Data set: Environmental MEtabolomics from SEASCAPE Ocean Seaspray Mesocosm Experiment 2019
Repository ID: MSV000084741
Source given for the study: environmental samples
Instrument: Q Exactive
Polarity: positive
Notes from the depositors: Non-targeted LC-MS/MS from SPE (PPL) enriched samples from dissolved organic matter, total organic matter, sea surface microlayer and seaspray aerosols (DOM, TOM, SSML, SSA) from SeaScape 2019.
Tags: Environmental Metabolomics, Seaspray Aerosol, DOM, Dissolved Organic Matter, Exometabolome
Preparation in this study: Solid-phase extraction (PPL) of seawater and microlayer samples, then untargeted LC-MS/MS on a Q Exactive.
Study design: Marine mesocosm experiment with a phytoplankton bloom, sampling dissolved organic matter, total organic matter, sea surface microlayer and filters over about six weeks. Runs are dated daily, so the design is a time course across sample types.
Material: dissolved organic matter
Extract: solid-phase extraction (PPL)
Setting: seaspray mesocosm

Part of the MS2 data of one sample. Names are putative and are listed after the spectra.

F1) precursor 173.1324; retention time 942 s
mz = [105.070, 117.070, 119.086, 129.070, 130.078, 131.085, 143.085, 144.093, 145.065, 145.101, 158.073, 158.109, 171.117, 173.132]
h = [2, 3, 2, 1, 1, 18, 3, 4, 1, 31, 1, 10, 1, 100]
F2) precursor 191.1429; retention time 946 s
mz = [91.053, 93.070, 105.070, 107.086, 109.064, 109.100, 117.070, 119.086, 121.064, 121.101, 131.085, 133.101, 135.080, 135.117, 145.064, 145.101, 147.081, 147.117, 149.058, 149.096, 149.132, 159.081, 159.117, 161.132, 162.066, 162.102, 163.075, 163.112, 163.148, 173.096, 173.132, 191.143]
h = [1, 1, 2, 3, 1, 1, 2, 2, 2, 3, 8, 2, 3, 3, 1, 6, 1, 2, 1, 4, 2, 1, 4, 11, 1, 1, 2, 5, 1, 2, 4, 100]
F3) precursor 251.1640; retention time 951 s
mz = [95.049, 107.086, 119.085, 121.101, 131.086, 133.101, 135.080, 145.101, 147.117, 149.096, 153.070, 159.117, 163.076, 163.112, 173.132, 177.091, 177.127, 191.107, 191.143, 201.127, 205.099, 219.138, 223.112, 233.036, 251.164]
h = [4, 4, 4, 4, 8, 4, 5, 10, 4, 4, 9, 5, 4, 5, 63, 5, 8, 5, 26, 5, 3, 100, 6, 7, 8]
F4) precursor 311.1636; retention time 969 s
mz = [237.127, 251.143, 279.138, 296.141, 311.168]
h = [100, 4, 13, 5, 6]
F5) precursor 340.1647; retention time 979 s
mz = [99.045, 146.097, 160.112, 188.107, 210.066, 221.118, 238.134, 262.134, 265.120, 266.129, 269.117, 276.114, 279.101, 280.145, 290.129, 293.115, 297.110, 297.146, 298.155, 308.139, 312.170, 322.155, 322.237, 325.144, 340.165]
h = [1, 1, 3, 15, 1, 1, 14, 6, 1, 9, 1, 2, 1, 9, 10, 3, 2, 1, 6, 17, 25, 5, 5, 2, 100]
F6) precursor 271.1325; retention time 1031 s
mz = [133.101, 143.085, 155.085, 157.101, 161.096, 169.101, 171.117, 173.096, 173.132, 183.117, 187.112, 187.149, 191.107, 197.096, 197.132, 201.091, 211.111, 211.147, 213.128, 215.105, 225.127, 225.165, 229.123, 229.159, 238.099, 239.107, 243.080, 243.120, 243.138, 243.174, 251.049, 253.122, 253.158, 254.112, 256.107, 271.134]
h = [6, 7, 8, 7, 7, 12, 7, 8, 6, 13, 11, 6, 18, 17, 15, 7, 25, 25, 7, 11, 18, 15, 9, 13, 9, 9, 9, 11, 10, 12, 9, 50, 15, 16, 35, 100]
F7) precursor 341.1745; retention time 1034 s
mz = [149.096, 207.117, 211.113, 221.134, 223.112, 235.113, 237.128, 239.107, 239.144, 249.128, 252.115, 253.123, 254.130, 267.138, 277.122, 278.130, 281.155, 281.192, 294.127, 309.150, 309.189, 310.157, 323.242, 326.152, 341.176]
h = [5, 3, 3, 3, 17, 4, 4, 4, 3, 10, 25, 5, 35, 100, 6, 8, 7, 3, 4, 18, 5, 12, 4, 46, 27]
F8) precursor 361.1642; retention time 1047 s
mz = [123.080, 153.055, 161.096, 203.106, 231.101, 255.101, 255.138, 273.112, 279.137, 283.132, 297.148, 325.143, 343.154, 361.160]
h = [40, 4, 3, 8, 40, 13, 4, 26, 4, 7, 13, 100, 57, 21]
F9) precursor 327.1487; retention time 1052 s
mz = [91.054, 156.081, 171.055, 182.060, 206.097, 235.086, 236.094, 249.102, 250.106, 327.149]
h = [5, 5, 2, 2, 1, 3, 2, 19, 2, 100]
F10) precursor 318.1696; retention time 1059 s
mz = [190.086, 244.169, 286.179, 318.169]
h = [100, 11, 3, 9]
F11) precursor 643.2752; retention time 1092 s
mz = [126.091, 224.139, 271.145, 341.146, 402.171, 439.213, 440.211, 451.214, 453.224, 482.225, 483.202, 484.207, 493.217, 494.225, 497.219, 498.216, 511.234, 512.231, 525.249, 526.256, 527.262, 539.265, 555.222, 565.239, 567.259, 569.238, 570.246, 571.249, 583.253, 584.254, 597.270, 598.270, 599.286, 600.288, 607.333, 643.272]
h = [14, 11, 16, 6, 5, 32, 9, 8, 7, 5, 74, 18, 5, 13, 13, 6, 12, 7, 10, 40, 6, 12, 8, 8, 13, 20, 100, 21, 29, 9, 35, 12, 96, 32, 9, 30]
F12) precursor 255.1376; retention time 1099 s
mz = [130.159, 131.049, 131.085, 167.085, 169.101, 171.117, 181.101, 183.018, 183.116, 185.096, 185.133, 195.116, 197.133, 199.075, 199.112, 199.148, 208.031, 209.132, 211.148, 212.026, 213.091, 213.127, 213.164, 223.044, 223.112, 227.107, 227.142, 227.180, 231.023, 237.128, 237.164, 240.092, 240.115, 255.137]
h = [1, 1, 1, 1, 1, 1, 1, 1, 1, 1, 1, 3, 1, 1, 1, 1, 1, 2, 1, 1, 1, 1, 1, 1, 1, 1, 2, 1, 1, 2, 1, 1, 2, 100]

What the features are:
F1 (173.1324): The ion is C13H17+.
Peaks:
105.070 C8H9+ (C5H8 lost)
117.070 C9H9+ (C4H8 lost)
119.086 C9H11+ (C4H6 lost)
129.070 C10H9+ (C3H8 lost)
131.085 C10H11+ (C3H6 lost)
143.085 C11H11+ (C2H6 lost)
144.093 C11H12+•
145.101 C11H13+ (C2H4 lost)
158.109 C12H14+•
173.132 C13H17+ precursor
F2 (191.1429): The ion is C13H19O+. Confidence 1.00.
Peaks:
91.053 C7H7+
93.070 C7H9+ (C6H10O lost)
105.070 C8H9+ (C5H10O lost)
107.086 C8H11+ (C5H8O lost)
109.064 C7H9O+ (C6H10 lost)
109.100 C8H13+ (C5H6O lost)
117.070 C9H9+ (C4H10O lost)
119.086 C9H11+ (C4H8O lost)
121.064 C8H9O+ (C5H10 lost)
121.101 C9H13+ (C4H6O lost)
131.085 C10H11+ (C3H8O lost)
133.101 C10H13+ (C3H6O lost)
135.080 C9H11O+ (C4H8 lost)
135.117 C10H15+ (C3H4O lost)
145.101 C11H13+ (C2H6O lost)
147.081 C10H11O+ (C3H8 lost)
147.117 C11H15+ (C2H4O lost)
149.096 C10H13O+ (C3H6 lost)
149.132 C11H17+ (C2H2O lost)
159.117 C12H15+ (CH4O lost)
161.132 C12H17+ (CH2O lost)
163.112 C11H15O+ (C2H4 lost)
163.148 C12H19+ (CO lost)
173.132 C13H17+ (H2O lost)
191.143 C13H19O+ precursor
F3 (251.1640): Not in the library, but it fragments like Methyl jasmonate (CCC=CCC1C(=O)CCC1CC(=O)OC) offset by +26.0157 = +C2H2. Formula C15H22O3, [M+H]+. Treat the relationship as a lead only.
Peaks:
95.049 C6H7O+
107.086 C8H11+
119.085 C9H11+
121.101 C9H13+
131.086 C10H11+
133.101 C10H13+
135.080 C9H11O+
145.101 C11H13+
147.117 C11H15+
149.096 C10H13O+
159.117 C12H15+ (C3H8O3 lost)
163.076 C10H11O2+ (C5H12O lost)
173.132 C13H17+ (C2H6O3 lost)
177.091 C11H13O2+ (C4H10O lost)
177.127 C12H17O+ (C3H6O2 lost)
191.107 C12H15O2+ (C3H8O lost)
191.143 C13H19O+ (C2H4O2 lost)
201.127 C14H17O+ (CH6O2 lost)
219.138 C14H19O2+ (CH4O lost)
251.164 C15H23O3+ precursor
F4 (311.1636): The ion is C20H23O3+.
Peaks:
237.127 C17H17O+ (C3H6O2 lost)
251.143 C18H19O+ (C2H4O2 lost)
279.138 C19H19O2+ (CH4O lost)
F5 (340.1647): C19H22N3O3+; most likely C19H21N3O3 as [M+H]+. No structure assigned. Confidence 0.86.
Peaks:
99.045 C5H7O2+
160.112 C11H14N+
188.107 C12H14NO+
210.066 C12H8N3O+
238.134 C15H16N3+
262.134 C17H16N3+ (C2H6O3 lost)
266.129 C16H16N3O+ (C3H6O2 lost)
280.145 C17H18N3O+ (C2H4O2 lost)
290.129 C18H16N3O+ (CH6O2 lost)
293.115 C17H15N3O2+•
298.155 C17H20N3O2+ (C2H2O lost)
308.139 C18H18N3O2+ (CH4O lost)
312.170 C18H22N3O2+ (CO lost)
322.155 C19H20N3O2+ (H2O lost)
340.165 C19H22N3O3+ precursor
F6 (271.1325): The ion is C17H19O3+. Confidence 0.99.
Peaks:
133.101 C10H13+
143.085 C11H11+
155.085 C12H11+
157.101 C12H13+
161.096 C11H13O+
169.101 C13H13+
171.117 C13H15+
173.096 C12H13O+ (C5H6O2 lost)
173.132 C13H17+ (C4H2O3 lost)
183.117 C14H15+ (C3H4O3 lost)
187.112 C13H15O+ (C4H4O2 lost)
187.149 C14H19+ (C3O3 lost)
191.107 C12H15O2+ (C5H4O lost)
197.096 C14H13O+ (C3H6O2 lost)
197.132 C15H17+ (C2H2O3 lost)
201.091 C13H13O2+ (C4H6O lost)
211.111 C15H15O+ (C2H4O2 lost)
213.128 C15H17O+ (C2H2O2 lost)
225.127 C16H17O+ (CH2O2 lost)
229.123 C15H17O2+ (C2H2O lost)
238.099 C16H14O2+•
243.138 C16H19O2+ (CO lost)
253.122 C17H17O2+ (H2O lost)
271.134 C17H19O3+ precursor
F7 (341.1745): The ion is C21H25O4+. Confidence 0.99.
Peaks:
149.096 C10H13O+
223.112 C16H15O+
237.128 C17H17O+
249.128 C18H17O+ (C3H8O3 lost)
252.115 C17H16O2+•
254.130 C17H18O2+•
267.138 C18H19O2+ (C3H6O2 lost)
277.122 C19H17O2+ (C2H8O2 lost)
326.152 C20H22O4+•
341.176 C21H25O4+ precursor
F8 (361.1642): The ion is C20H25O6+.
Peaks:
123.080 C8H11O+
153.055 C8H9O3+
203.106 C13H15O2+
231.101 C14H15O3+
255.101 C16H15O3+
273.112 C16H17O4+ (C4H8O2 lost)
283.132 C18H19O3+ (C2H6O3 lost)
297.148 C19H21O3+ (CH2O2 + H2O lost)
325.143 C20H21O4+ (2 H2O lost)
343.154 C20H23O5+ (H2O lost)
361.160 C20H25O6+ precursor
F9 (327.1487): C22H19N2O+; most likely C22H18N2O as [M+H]+. No structure assigned.
Peaks:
91.054 C7H7+
156.081 C11H10N+
171.055 C10H7N2O+
182.060 C12H8NO+
206.097 C15H12N+
235.086 C15H11N2O+ (C7H8 lost)
236.094 C15H12N2O+•
249.102 C16H13N2O+ (C6H6 lost)
327.149 C22H19N2O+ precursor
F10 (318.1696): The ion is C18H24NO4+. Class: Isocoumarans. Confidence 0.99.
Peaks:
190.086 C11H12NO2+
244.169 C16H22NO+ (C2H2O3 lost)
318.169 C18H24NO4+ precursor
F11 (643.2752): C35H39N4O8+; most likely C35H38N4O8 as [M+H]+. No structure assigned. Class: Tetrapyrroles and derivatives. Confidence 0.99.
Peaks:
126.091 C7H12NO+
224.139 C11H18N3O2+
439.213 C27H27N4O2+
483.202 C28H27N4O4+
497.219 C31H31NO5+•
498.216 C33H28N3O2+
512.231 C34H30N3O2+
525.249 C31H33N4O4+
555.222 C31H31N4O6+ (C4H8O2 lost)
567.259 C33H35N4O5+ (C2H4O3 lost)
569.238 C32H33N4O6+ (C3H6O2 lost)
583.253 C33H35N4O6+ (C2H4O2 lost)
597.270 C34H37N4O6+ (CH2O2 lost)
599.286 C34H39N4O6+ (CO2 lost)
643.272 C35H39N4O8+ precursor
F12 (255.1376): The ion is C17H19O2+. Confidence 1.00.
Peaks:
131.049 C9H7O+
131.085 C10H11+
167.085 C13H11+ (C4H8O2 lost)
169.101 C13H13+ (C4H6O2 lost)
171.117 C13H15+ (C4H4O2 lost)
181.101 C14H13+ (C3H6O2 lost)
183.116 C14H15+ (C3H4O2 lost)
185.096 C13H13O+ (C4H6O lost)
185.133 C14H17+ (C3H2O2 lost)
195.116 C15H15+ (C2H4O2 lost)
197.133 C15H17+ (C2H2O2 lost)
199.075 C13H11O2+ (C4H8 lost)
199.112 C14H15O+ (C3H4O lost)
199.148 C15H19+ (C2O2 lost)
209.132 C16H17+ (CH2O2 lost)
211.148 C16H19+ (CO2 lost)
213.091 C14H13O2+ (C3H6 lost)
213.127 C15H17O+ (C2H2O lost)
227.142 C16H19O+ (CO lost)
237.128 C17H17O+ (H2O lost)
240.115 C16H16O2+•
255.137 C17H19O2+ precursor
